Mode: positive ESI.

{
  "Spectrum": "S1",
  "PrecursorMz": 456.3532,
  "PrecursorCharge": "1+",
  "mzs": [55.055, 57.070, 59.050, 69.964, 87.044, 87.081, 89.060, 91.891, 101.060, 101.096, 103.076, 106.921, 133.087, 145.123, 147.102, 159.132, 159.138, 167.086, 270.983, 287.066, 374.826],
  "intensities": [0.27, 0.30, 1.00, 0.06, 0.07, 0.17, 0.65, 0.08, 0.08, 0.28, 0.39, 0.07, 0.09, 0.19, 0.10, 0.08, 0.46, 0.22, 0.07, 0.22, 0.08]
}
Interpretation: C22H50NO8+; most likely C22H46O8 as [M+NH4]+. No structure assigned. Likely class: Organooxygen compounds. Confidence 0.94. RT 262 s.
Peak assignments: m/z 167.086 C13H11+ | m/z 159.138 C9H19O2+ | m/z 147.102 C7H15O3+ | m/z 145.123 C8H17O2+ | m/z 133.087 C6H13O3+ | m/z 103.076 C5H11O2+ | m/z 101.096 C6H13O+ | m/z 101.060 C5H9O2+ | m/z 89.060 C4H9O2+ | m/z 87.081 C5H11O+ | m/z 87.044 C4H7O2+ | m/z 59.050 C3H7O+ | m/z 57.070 C4H9+ | m/z 55.055 C4H7+

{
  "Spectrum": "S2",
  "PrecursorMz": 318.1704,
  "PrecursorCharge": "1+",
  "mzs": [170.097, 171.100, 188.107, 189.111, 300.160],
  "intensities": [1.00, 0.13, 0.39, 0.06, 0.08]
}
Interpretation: Composition C18H24NO4+; not identified further. Confidence 0.95. RT 261 s.
Peak assignments: m/z 300.160 C18H22NO3+ loss of H2O | m/z 188.107 C12H14NO+ | m/z 170.097 C12H12N+

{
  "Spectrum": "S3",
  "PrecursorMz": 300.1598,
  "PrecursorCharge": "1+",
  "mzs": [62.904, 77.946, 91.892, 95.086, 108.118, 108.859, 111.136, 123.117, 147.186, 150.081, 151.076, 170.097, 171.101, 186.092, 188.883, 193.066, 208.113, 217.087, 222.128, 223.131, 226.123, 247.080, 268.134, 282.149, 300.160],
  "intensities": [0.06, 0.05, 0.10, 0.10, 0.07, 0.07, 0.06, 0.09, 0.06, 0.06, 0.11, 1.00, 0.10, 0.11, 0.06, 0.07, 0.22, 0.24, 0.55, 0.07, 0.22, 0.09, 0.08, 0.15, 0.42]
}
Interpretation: C18H22NO3+; most likely C18H21NO3 as [M+H]+. No structure assigned. Confidence 0.76. RT 262 s.
Peak assignments: m/z 300.160 precursor | m/z 282.149 C18H20NO2+ loss of H2O | m/z 268.134 C17H18NO2+ loss of CH4O | m/z 226.123 C15H16NO+ loss of C3H6O2 | m/z 222.128 C16H16N+ loss of C2H6O3 | m/z 217.087 C13H13O3+ loss of C5H9N | m/z 208.113 C15H14N+ loss of C3H8O3 | m/z 186.092 C12H12NO+ | m/z 170.097 C12H12N+ | m/z 151.076 C9H11O2+ | m/z 123.117 C9H15+ | m/z 95.086 C7H11+

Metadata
Source: Homo sapiens
Mass spectrometer: Q Exactive
Study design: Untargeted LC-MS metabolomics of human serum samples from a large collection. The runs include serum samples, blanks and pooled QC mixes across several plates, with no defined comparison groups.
Sample metadata: material: serum
Project: U19 T1000 Serum Untargeted Metabolomics
MassIVE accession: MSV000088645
